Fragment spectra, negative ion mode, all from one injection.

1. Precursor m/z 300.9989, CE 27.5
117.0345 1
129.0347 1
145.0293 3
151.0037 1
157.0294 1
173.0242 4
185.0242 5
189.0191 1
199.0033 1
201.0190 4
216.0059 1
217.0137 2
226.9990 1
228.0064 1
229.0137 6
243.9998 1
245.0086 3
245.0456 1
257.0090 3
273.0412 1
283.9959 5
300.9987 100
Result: Neutral formula C14H6O8 ([M-H]-); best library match Ellagic acid, SMILES O=c1oc2c(O)c(O)cc3c(=O)oc4c(O)c(O)cc1c4c23. (Phenylpropanoids and polyketides > Tannins). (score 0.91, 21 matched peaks).

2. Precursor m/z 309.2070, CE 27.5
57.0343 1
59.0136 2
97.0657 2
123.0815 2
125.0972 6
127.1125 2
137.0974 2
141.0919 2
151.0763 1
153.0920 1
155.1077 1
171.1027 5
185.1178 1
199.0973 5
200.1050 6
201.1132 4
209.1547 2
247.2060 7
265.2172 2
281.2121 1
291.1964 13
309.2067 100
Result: The ion is C18H29O4-. Confidence 1.00.
Assigned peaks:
  57.0343: C3H5O-
  59.0136: C2H3O2-
  97.0657: C6H9O-
  123.0815: C8H11O- (loss of C10H18O3)
  125.0972: C8H13O- (loss of C10H16O3)
  127.1125: C8H15O- (loss of C10H14O3)
  137.0974: C9H13O- (loss of C9H16O3)
  141.0919: C8H13O2- (loss of C10H16O2)
  151.0763: C9H11O2- (loss of C9H18O2)
  153.0920: C9H13O2- (loss of C9H16O2)
  155.1077: C9H15O2- (loss of C9H14O2)
  171.1027: C9H15O3- (loss of C9H14O)
  185.1178: C10H17O3- (loss of C8H12O)
  199.0973: C10H15O4- (loss of C8H14)
  201.1132: C10H17O4- (loss of C8H12)
  209.1547: C13H21O2- (loss of C5H8O2)
  265.2172: C17H29O2- (loss of CO2)
  281.2121: C17H29O3- (loss of CO)
  291.1964: C18H27O3- (loss of H2O)
  309.2067: C18H29O4- precursor

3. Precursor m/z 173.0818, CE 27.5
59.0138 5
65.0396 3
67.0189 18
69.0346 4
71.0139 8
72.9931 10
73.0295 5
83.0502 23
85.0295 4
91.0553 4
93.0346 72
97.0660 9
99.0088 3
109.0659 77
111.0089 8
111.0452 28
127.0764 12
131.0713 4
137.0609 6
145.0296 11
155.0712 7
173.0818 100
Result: The ion is C8H13O4-. Confidence 1.00.
Assigned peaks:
  59.0138: C2H3O2- (loss of C6H10O2)
  65.0396: C5H5- (loss of C3H8O4)
  67.0189: C4H3O- (loss of C4H10O3)
  69.0346: C4H5O- (loss of C4H8O3)
  71.0139: C3H3O2- (loss of C5H10O2)
  72.9931: C2HO3- (loss of C6H12O)
  73.0295: C3H5O2- (loss of C5H8O2)
  83.0502: C5H7O- (loss of C3H6O3)
  85.0295: C4H5O2- (loss of C4H8O2)
  91.0553: C7H7- (loss of CH6O4)
  93.0346: C6H5O- (loss of C2H8O3)
  97.0660: C6H9O- (loss of C2H4O3)
  99.0088: C4H3O3- (loss of C4H10O)
  109.0659: C7H9O- (loss of CH2O2 + H2O)
  111.0089: C5H3O3- (loss of C3H10O)
  111.0452: C6H7O2- (loss of C2H6O2)
  127.0764: C7H11O2- (loss of CH2O2)
  131.0713: C6H11O3- (loss of C2H2O)
  137.0609: C8H9O2- (loss of 2 H2O)
  155.0712: C8H11O3- (loss of H2O)
  173.0818: C8H13O4- precursor

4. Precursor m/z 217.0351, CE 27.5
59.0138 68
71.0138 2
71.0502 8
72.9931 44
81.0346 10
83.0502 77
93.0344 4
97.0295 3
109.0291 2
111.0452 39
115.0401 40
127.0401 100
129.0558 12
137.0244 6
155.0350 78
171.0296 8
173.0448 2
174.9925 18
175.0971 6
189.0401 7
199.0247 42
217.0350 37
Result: The ion is C8H9O7-. Confidence 1.00.
Assigned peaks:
  59.0138: C2H3O2- (loss of C6H6O5)
  71.0502: C4H7O- (loss of C4H2O6)
  72.9931: C2HO3- (loss of C6H8O4)
  81.0346: C5H5O- (loss of C3H4O6)
  83.0502: C5H7O- (loss of C3H2O6)
  93.0344: C6H5O- (loss of C2H4O6)
  111.0452: C6H7O2- (loss of C2H2O5)
  115.0401: C5H7O3- (loss of C3H2O4)
  127.0401: C6H7O3- (loss of C2H2O4)
  129.0558: C6H9O3- (loss of C2O4)
  137.0244: C7H5O3- (loss of CH4O4)
  155.0350: C7H7O4- (loss of CH2O3)
  171.0296: C7H7O5- (loss of CH2O2)
  189.0401: C7H9O6- (loss of CO)
  199.0247: C8H7O6- (loss of H2O)
  217.0350: C8H9O7- precursor

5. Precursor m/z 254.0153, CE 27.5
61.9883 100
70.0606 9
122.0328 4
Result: No confident match or formula.

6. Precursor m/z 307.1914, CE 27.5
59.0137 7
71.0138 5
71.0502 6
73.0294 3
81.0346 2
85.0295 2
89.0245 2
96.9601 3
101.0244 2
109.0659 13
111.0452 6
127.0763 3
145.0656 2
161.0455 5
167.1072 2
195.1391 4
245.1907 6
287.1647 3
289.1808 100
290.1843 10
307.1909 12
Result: The ion is C18H27O4-. Confidence 1.00.
Assigned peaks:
  59.0137: C2H3O2-
  71.0138: C3H3O2-
  71.0502: C4H7O-
  109.0659: C7H9O- (loss of C11H18O3)
  111.0452: C6H7O2- (loss of C12H20O2)
  245.1907: C17H25O- (loss of CH2O3)
  289.1808: C18H25O3- (loss of H2O)
  307.1909: C18H27O4- precursor

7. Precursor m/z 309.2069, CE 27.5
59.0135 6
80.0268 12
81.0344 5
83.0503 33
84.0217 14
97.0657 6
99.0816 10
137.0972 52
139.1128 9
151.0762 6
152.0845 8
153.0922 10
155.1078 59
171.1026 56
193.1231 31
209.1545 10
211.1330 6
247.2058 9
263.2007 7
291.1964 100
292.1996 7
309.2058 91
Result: The ion is C18H29O4-. Confidence 1.00.
Assigned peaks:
  59.0135: C2H3O2-
  80.0268: C5H4O-•
  81.0344: C5H5O-
  83.0503: C5H7O-
  97.0657: C6H9O-
  99.0816: C6H11O-
  137.0972: C9H13O- (loss of C9H16O3)
  139.1128: C9H15O- (loss of C9H14O3)
  151.0762: C9H11O2- (loss of C9H18O2)
  153.0922: C9H13O2- (loss of C9H16O2)
  155.1078: C9H15O2- (loss of C9H14O2)
  171.1026: C9H15O3- (loss of C9H14O)
  193.1231: C12H17O2- (loss of C6H12O2)
  209.1545: C13H21O2- (loss of C5H8O2)
  291.1964: C18H27O3- (loss of H2O)
  309.2058: C18H29O4- precursor

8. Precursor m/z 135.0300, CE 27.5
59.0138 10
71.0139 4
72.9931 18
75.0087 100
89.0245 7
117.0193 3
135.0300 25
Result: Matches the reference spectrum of Threonic acid. Formula C4H8O5, ion [M-H]-, structure O=C(O)C(O)C(O)CO. Compound class: Organooxygen compounds.
Assigned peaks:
  59.0138: C2H3O2- acetate or sugar cross-ring ion
  71.0139: C3H3O2- (loss of CH2O2 + H2O)
  72.9931: C2HO3- (loss of C2H6O2)
  75.0087: C2H3O3- (loss of C2H4O2)
  89.0245: C3H5O3- (loss of CH2O2)
  117.0193: C4H5O4- (loss of H2O)
  135.0300: C4H7O5- precursor

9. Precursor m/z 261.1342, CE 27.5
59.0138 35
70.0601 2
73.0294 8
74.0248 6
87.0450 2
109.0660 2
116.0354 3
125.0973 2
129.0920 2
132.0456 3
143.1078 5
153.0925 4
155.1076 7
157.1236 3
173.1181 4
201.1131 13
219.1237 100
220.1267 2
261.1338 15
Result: The ion is C12H21O6-. Confidence 1.00.
Assigned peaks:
  59.0138: C2H3O2-
  73.0294: C3H5O2- (loss of C9H16O4)
  143.1078: C8H15O2- (loss of C4H6O4)
  153.0925: C9H13O2- (loss of C3H8O4)
  155.1076: C9H15O2- (loss of C3H6O4)
  201.1131: C10H17O4- (loss of C2H4O2)
  219.1237: C10H19O5- (loss of C2H2O)
  261.1338: C12H21O6- precursor

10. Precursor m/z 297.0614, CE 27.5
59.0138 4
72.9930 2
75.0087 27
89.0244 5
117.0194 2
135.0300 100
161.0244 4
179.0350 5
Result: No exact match. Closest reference: 2-[(E)-3-(3,4-dihydroxyphenyl)prop-2-enoyl]oxy-3,4-dihydroxy-2-methylbutanoic acid, CC(OC(=O)C=Cc1ccc(O)c(O)c1)(C(=O)O)C(O)CO ([M-H]- 311.0772), shifted by -14.0157 (-CH2). Likely C13H14O8, observed as [M-H]-. Probably one CH2 fewer (demethylated form or lower homolog); the site is not known. Treat the relationship as a lead only.
Assigned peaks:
  59.0138: C2H3O2-
  72.9930: C2HO3-
  75.0087: C2H3O3-
  89.0244: C3H5O3-
  135.0300: C4H7O5- (loss of C9H6O3)
  161.0244: C9H5O3- (loss of C4H8O5)
  179.0350: C9H7O4- (loss of C4H6O4)

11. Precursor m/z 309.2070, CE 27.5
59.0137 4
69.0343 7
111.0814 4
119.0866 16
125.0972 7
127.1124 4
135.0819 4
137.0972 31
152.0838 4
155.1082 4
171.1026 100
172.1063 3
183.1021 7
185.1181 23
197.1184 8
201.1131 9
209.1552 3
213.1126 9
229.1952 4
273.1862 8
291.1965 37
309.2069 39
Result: The ion is C18H29O4-. Confidence 1.00.
Assigned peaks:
  59.0137: C2H3O2-
  69.0343: C4H5O-
  119.0866: C9H11- (loss of C9H18O4)
  125.0972: C8H13O- (loss of C10H16O3)
  135.0819: C9H11O- (loss of C9H18O3)
  137.0972: C9H13O- (loss of C9H16O3)
  171.1026: C9H15O3- (loss of C9H14O)
  183.1021: C10H15O3- (loss of C8H14O)
  185.1181: C10H17O3- (loss of C8H12O)
  197.1184: C11H17O3- (loss of C7H12O)
  201.1131: C10H17O4- (loss of C8H12)
  273.1862: C18H25O2- (loss of 2 H2O)
  291.1965: C18H27O3- (loss of H2O)
  309.2069: C18H29O4- precursor

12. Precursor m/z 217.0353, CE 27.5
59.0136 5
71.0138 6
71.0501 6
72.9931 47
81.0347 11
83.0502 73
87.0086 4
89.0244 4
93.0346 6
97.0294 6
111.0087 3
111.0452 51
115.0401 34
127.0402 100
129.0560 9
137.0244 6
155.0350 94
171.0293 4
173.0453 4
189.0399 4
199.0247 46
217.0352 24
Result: The ion is C8H9O7-. Confidence 1.00.
Assigned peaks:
  59.0136: C2H3O2- (loss of C6H6O5)
  71.0138: C3H3O2- (loss of C5H6O5)
  71.0501: C4H7O- (loss of C4H2O6)
  72.9931: C2HO3- (loss of C6H8O4)
  81.0347: C5H5O- (loss of C3H4O6)
  83.0502: C5H7O- (loss of C3H2O6)
  93.0346: C6H5O- (loss of C2H4O6)
  97.0294: C5H5O2- (loss of C3H4O5)
  111.0452: C6H7O2- (loss of C2H2O5)
  115.0401: C5H7O3- (loss of C3H2O4)
  127.0402: C6H7O3- (loss of C2H2O4)
  129.0560: C6H9O3- (loss of C2O4)
  137.0244: C7H5O3- (loss of CH4O4)
  155.0350: C7H7O4- (loss of CH2O3)
  171.0293: C7H7O5- (loss of CH2O2)
  173.0453: C7H9O5- (loss of CO2)
  189.0399: C7H9O6- (loss of CO)
  199.0247: C8H7O6- (loss of H2O)
  217.0352: C8H9O7- precursor

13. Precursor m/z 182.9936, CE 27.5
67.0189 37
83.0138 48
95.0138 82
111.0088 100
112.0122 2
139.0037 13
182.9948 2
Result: Likely formula C7H4O6 ([M-H]-, ion C7H3O6-). Confidence 0.98.
Structure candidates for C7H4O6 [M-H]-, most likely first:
  3-(2,5-dioxofuran-3-yl)-2-oxopropanoic acid, O=C1C=C(CC(=O)C(=O)O)C(=O)O1 0.12
  2,7-dioxaspiro[4.4]nonane-1,3,6,8-tetrone, O=C1CC2(CC(=O)OC2=O)C(=O)O1 0.07
  7,7a-dihydro-3aH-furo[3,4-c]pyran-1,3,4,6-tetrone, O=C1CC2C(=O)OC(=O)C2C(=O)O1 0.03
  something else 0.78
Assigned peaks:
  67.0189: C4H3O- (loss of C3O5)
  83.0138: C4H3O2- (loss of C3O4)
  95.0138: C5H3O2- (loss of C2O4)
  111.0088: C5H3O3- (loss of C2O3)
  182.9948: C7H3O6- precursor

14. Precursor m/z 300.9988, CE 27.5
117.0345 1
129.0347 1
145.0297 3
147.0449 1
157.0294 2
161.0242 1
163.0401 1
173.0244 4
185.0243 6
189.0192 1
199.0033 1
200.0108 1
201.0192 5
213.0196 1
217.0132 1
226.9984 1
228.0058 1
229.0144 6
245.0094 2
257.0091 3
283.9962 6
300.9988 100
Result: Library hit: Ellagic acid; C14H6O8; [M-H]-; O=c1oc2c(O)c(O)cc3c(=O)oc4c(O)c(O)cc1c4c23. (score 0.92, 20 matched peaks).

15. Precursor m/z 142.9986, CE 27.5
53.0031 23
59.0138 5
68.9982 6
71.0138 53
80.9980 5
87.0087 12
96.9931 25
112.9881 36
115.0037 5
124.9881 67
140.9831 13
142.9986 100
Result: The ion is C5H3O5-. Confidence 1.00.
Assigned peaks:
  53.0031: C3HO- (loss of C2H2O4)
  59.0138: C2H3O2- (loss of C3O3)
  68.9982: C3HO2- (loss of C2H2O3)
  71.0138: C3H3O2- (loss of C2O3)
  80.9980: C4HO2- (loss of CH2O3)
  87.0087: C3H3O3- (loss of C2O2)
  96.9931: C4HO3- (loss of CH2O2)
  112.9881: C4HO4- (loss of CH2O)
  115.0037: C4H3O4- (loss of CO)
  142.9986: C5H3O5- precursor

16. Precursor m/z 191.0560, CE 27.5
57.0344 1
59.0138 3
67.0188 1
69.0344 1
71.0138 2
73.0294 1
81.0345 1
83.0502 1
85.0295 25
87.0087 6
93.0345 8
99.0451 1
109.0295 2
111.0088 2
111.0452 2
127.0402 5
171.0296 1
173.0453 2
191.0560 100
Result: [M-H]- of Quinic acid (C7H12O6); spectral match. O=C(O)C1(O)CC(O)C(O)C(O)C1. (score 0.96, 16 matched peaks).
Assigned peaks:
  59.0138: C2H3O2- acetate or sugar cross-ring ion
  67.0188: C4H3O- (loss of C3H8O5)
  69.0344: C4H5O- (loss of C3H6O5)
  71.0138: C3H3O2- (loss of C4H8O4)
  73.0294: C3H5O2- (loss of C4H6O4)
  81.0345: C5H5O- (loss of C2H6O5)
  83.0502: C5H7O- (loss of C2H4O5)
  85.0295: C4H5O2- (loss of C3H6O4)
  87.0087: C3H3O3- (loss of C4H8O3)
  93.0345: C6H5O- (loss of CH6O5)
  99.0451: C5H7O2- (loss of C2H4O4)
  109.0295: C6H5O2- (loss of CH6O4)
  111.0452: C6H7O2- (loss of CH4O4)
  127.0402: C6H7O3- (loss of CH2O2 + H2O)
  173.0453: C7H9O5- (loss of H2O)
  191.0560: C7H11O6- precursor

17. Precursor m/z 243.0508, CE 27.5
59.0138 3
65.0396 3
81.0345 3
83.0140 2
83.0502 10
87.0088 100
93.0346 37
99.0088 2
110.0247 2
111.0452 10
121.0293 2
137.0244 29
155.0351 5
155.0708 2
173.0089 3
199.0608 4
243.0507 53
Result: Likely formula C10H12O7 ([M-H]-, ion C10H11O7-). Confidence 0.94.
Structure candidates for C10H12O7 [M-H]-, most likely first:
  C=C(OC1CC(C(=O)O)=CC(O)C1O)C(=O)O 0.43
  CC1(C(=O)O)OC2C=C(C(=O)O)CC(O)C2O1 (in silico) 0.05
  C=C(OC1C(O)CC=C(C(=O)O)C1O)C(=O)O 0.04
  something else 0.48
Assigned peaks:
  83.0502: C5H7O- (loss of C5H4O6)
  87.0088: C3H3O3- (loss of C7H8O4)
  93.0346: C6H5O- (loss of C4H6O6)
  111.0452: C6H7O2- (loss of C4H4O5)
  137.0244: C7H5O3- (loss of C3H6O4)
  155.0351: C7H7O4- (loss of C3H4O3)
  243.0507: C10H11O7- precursor

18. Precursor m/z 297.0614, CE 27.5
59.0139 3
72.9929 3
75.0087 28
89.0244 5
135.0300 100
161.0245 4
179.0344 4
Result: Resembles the [M-H]- spectrum of 2-[(E)-3-(3,4-dihydroxyphenyl)prop-2-enoyl]oxy-3,4-dihydroxy-2-methylbutanoic acid (CC(OC(=O)C=Cc1ccc(O)c(O)c1)(C(=O)O)C(O)CO, m/z 311.0772); the precursor differs by -CH2. Ion C13H13O8-, neutral C13H14O8. Reads as one CH2 fewer (demethylated form or lower homolog). Treat the relationship as a lead only.
Assigned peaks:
  59.0139: C2H3O2-
  72.9929: C2HO3-
  75.0087: C2H3O3-
  89.0244: C3H5O3-
  135.0300: C4H7O5- (loss of C9H6O3)
  161.0245: C9H5O3- (loss of C4H8O5)
  179.0344: C9H7O4- (loss of C4H6O4)

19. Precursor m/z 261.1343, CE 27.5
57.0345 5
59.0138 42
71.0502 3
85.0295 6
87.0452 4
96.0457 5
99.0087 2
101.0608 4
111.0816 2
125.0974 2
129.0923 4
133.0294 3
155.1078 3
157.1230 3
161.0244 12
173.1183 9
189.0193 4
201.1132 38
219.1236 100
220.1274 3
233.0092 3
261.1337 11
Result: The ion is C12H21O6-. Confidence 1.00.
Assigned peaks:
  57.0345: C3H5O-
  59.0138: C2H3O2-
  85.0295: C4H5O2- (loss of C8H16O4)
  87.0452: C4H7O2- (loss of C8H14O4)
  173.1183: C9H17O3- (loss of C3H4O3)
  201.1132: C10H17O4- (loss of C2H4O2)
  219.1236: C10H19O5- (loss of C2H2O)
  261.1337: C12H21O6- precursor

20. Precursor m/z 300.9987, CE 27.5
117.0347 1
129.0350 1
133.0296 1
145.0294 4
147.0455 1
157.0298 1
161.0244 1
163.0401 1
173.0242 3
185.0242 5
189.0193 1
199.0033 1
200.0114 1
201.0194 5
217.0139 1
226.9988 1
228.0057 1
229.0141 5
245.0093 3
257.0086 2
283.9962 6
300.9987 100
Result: [M-H]- of Ellagic acid (C14H6O8); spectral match. O=c1oc2c(O)c(O)cc3c(=O)oc4c(O)c(O)cc1c4c23 Could also be O=c1c(O)cc2c(O)oc3c(=O)c(O)cc4c(O)oc1c2c43. Class: Tannins. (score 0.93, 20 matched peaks).

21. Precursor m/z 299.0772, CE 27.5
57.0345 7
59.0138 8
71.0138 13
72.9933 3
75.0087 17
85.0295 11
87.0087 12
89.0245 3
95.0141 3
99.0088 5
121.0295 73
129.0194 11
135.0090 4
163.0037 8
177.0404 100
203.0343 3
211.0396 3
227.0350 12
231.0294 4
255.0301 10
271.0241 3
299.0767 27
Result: The ion is C13H15O8-. Confidence 1.00.
Assigned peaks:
  57.0345: C3H5O-
  59.0138: C2H3O2-
  71.0138: C3H3O2-
  75.0087: C2H3O3-
  85.0295: C4H5O2-
  87.0087: C3H3O3-
  99.0088: C4H3O3-
  121.0295: C7H5O2- (loss of C6H10O6)
  129.0194: C5H5O4- (loss of C8H10O4)
  177.0404: C6H9O6- (loss of C7H6O2)
  227.0350: C13H7O4- (loss of H8O4)
  299.0767: C13H15O8- precursor

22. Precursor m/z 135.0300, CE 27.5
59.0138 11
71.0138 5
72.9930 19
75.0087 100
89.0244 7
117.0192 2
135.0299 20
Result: [M-H]-, C4H8O5, O=C(O)C(O)C(O)CO, Threonic acid [level 2]. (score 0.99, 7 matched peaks).
Assigned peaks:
  59.0138: C2H3O2- acetate or sugar cross-ring ion
  71.0138: C3H3O2- (loss of CH2O2 + H2O)
  72.9930: C2HO3- (loss of C2H6O2)
  75.0087: C2H3O3- (loss of C2H4O2)
  89.0244: C3H5O3- (loss of CH2O2)
  117.0192: C4H5O4- (loss of H2O)
  135.0299: C4H7O5- precursor

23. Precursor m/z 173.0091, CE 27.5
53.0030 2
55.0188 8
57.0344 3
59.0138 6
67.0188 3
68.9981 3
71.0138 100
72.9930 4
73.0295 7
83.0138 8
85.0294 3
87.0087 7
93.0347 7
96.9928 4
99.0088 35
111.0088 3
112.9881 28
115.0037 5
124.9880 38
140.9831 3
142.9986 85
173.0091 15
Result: Putatively Dehydroascorbic acid (C6H6O6, [M-H]-): O=C1OC(C(O)CO)C(=O)C1=O. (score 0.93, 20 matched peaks).
Assigned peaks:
  53.0030: C3HO- (loss of C3H4O5)
  55.0188: C3H3O- (loss of C3H2O5)
  57.0344: C3H5O- (loss of C3O5)
  59.0138: C2H3O2- acetate or sugar cross-ring ion
  67.0188: C4H3O- (loss of C2H2O5)
  68.9981: C3HO2- (loss of C3H4O4)
  71.0138: C3H3O2- (loss of C3H2O4)
  72.9930: C2HO3- (loss of C4H4O3)
  73.0295: C3H5O2- (loss of C3O4)
  83.0138: C4H3O2- (loss of C2H2O4)
  85.0294: C4H5O2- (loss of C2O4)
  87.0087: C3H3O3- (loss of C3H2O3)
  96.9928: C4HO3- (loss of C2H4O3)
  99.0088: C4H3O3- (loss of C2H2O3)
  111.0088: C5H3O3- (loss of CH2O3)
  112.9881: C4HO4- (loss of C2H4O2)
  115.0037: C4H3O4- (loss of C2H2O2)
  142.9986: C5H3O5- (loss of CH2O)
  173.0091: C6H5O6- precursor

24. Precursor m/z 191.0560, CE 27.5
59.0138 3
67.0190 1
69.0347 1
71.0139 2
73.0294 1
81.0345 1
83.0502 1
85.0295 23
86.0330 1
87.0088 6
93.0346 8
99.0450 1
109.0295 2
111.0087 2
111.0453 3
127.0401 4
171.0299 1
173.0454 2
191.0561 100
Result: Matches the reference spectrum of Quinic acid. Formula C7H12O6, ion [M-H]-, structure O=C(O)C1(O)CC(O)C(O)C(O)C1. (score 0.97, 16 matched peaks).
Assigned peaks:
  59.0138: C2H3O2- acetate or sugar cross-ring ion
  67.0190: C4H3O- (loss of C3H8O5)
  69.0347: C4H5O- (loss of C3H6O5)
  71.0139: C3H3O2- (loss of C4H8O4)
  73.0294: C3H5O2- (loss of C4H6O4)
  81.0345: C5H5O- (loss of C2H6O5)
  83.0502: C5H7O- (loss of C2H4O5)
  85.0295: C4H5O2- (loss of C3H6O4)
  87.0088: C3H3O3- (loss of C4H8O3)
  93.0346: C6H5O- (loss of CH6O5)
  99.0450: C5H7O2- (loss of C2H4O4)
  109.0295: C6H5O2- (loss of CH6O4)
  111.0453: C6H7O2- (loss of CH4O4)
  127.0401: C6H7O3- (loss of CH2O2 + H2O)
  173.0454: C7H9O5- (loss of H2O)
  191.0561: C7H11O6- precursor

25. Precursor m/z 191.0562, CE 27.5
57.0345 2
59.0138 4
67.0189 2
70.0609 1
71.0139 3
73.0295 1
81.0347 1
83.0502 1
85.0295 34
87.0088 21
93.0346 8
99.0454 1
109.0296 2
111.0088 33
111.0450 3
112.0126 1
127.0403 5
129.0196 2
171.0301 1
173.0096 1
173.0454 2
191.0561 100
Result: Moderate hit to Quinic acid, O=C(O)C1(O)CC(O)C(O)C(O)C1; C7H12O6 as [M-H]-. The formula is firmer than the structure. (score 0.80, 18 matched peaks).
Assigned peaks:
  57.0345: C3H5O- (loss of C4H6O5)
  59.0138: C2H3O2- (loss of C5H8O4)
  67.0189: C4H3O- (loss of C3H8O5)
  71.0139: C3H3O2- (loss of C4H8O4)
  73.0295: C3H5O2- (loss of C4H6O4)
  81.0347: C5H5O- (loss of C2H6O5)
  83.0502: C5H7O- (loss of C2H4O5)
  85.0295: C4H5O2- (loss of C3H6O4)
  87.0088: C3H3O3- (loss of C4H8O3)
  93.0346: C6H5O- (loss of CH6O5)
  99.0454: C5H7O2- (loss of C2H4O4)
  109.0296: C6H5O2- (loss of CH6O4)
  111.0450: C6H7O2- (loss of CH4O4)
  127.0403: C6H7O3- (loss of CH2O2 + H2O)
  173.0454: C7H9O5- (loss of H2O)
  191.0561: C7H11O6- precursor

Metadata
Study organism: Rosa multiflora
Instrument: Q Exactive
Project: Reference metabolome of Rosa multiflora, several tissues, redundant spectra removed
